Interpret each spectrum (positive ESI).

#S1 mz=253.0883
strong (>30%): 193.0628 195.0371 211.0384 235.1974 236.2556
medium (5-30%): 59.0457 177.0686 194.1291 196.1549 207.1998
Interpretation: No annotation. Elutes at 41.3 min.

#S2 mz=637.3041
strong (>30%): 581.2427 [C25H41O15+ loss of C4H8]
medium (5-30%): 393.0864 [C11H21O15+] 525.1797 [C21H33O15+ loss of C8H16] 637.3049 [precursor]
Interpretation: Level 4: C29H48O15 | [M+H]+. Elutes at 39.9 min.

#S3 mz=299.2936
strong (>30%): 103.0752 [C5H11O2+ loss of C14H28] 299.2932 [precursor]
medium (5-30%): 95.0853 [C7H11+] 97.1010 [C7H13+] 117.0909 [C6H13O2+ loss of C13H26] 125.0960 [C8H13O+ loss of C11H26O] 135.1168 [C10H15+ loss of C9H24O2] 149.1326 [C11H17+ loss of C8H22O2] 215.2009 [C13H27O2+ loss of C6H12] 229.2165 [C14H29O2+ loss of C5H10]
Interpretation: Ion C19H39O2+, likely [M+H]+ of C19H38O2; structure open. Class: Fatty Acyls. Elutes at 45.5 min.
Ranked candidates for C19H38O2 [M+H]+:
- 0.47 Methyl stearate, CCCCCCCCCCCCCCCCCC(=O)OC
- 0.03 FA 19:0, CCCCCCCCCCCCCCCCCCC(=O)O
- 0.50 not listed

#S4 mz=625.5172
strong (>30%): 91.0539 [C7H7+] 93.0695 [C7H9+] 95.0852 [C7H11+] 105.0696 [C8H9+] 109.1010 [C8H13+] 119.0853 [C9H11+] 131.0854 [C10H11+] 133.1012 [C10H13+] 339.2886 625.5244 [precursor]
Interpretation: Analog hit: DG 36:6 | [M+H-H2O]+ | delta +30.0470 | +C2H6. That gives C41H69O4+. The link is tentative. Elutes at 44.5 min.

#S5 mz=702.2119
strong (>30%): 371.0848 429.0545 [C17H12F3N2O8+] 445.0971 667.1611
medium (5-30%): 223.0580 [C9H10F3O3+] 297.0666 355.1317 666.4634 683.8663 684.6465
Interpretation: Formula only (level 4): C30H34F3N3O13, [M+H]+. Elutes at 38.0 min.

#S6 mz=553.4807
strong (>30%): 391.3572 [C26H47O2+ loss of C8H18O3] 409.3677 [C26H49O3+ loss of C8H16O2] 427.3781 [C26H51O4+ loss of C8H14O] 463.4151 [C30H55O3+ loss of C4H10O2] 481.4251 [C30H57O4+ loss of C4H8O]
medium (5-30%): 95.0854 [C7H11+] 109.1011 [C8H13+] 363.3623 [C25H47O+ loss of C9H18O4] 373.3466 389.3418
Interpretation: Ion formula probably C34H65O5+. Elutes at 45.4 min.

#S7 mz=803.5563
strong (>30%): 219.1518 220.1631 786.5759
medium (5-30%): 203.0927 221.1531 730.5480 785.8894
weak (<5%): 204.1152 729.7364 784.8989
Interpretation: Unknown. Elutes at 46.7 min.

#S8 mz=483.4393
strong (>30%): 95.0855 [C7H11+] 97.1010 [C7H13+] 109.1009 [C8H13+] 111.1163 [C8H15+] 118.9615 123.1161 [C9H15+] 238.0039 330.3205 365.3821 435.4213 [C29H55O2+ loss of CH4O2]
Interpretation: Composition C30H59O4+; not identified further. Elutes at 44.4 min.
Ranked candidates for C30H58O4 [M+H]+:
- 0.10 CCCCCCCCCCC(O)C1CCC(C2CCC(C(O)CCCCCCCCCC)O2)O1
- 0.03 dimethyl octacosanedioate, COC(=O)CCCCCCCCCCCCCCCCCCCCCCCCCCC(=O)OC
- 0.87 not listed

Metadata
Source: Homo sapiens
Acquired on: LTQ Orbitrap Velos
Study design: Human Calu-3 2B4 lung cells were mock-treated or infected with MERS-CoV variants (icMERS, RFP-reporter, and deletion mutants delta16, delta35, delta4b) and sampled over a time course. Lipid extracts were analysed to study the host lipidome response to infection.
Material: Calu-3 2B4 cells
Method: lipidomics, positive mode
Treatment: MERS-CoV delta35 mutant infection
Time: 18 hours
Study: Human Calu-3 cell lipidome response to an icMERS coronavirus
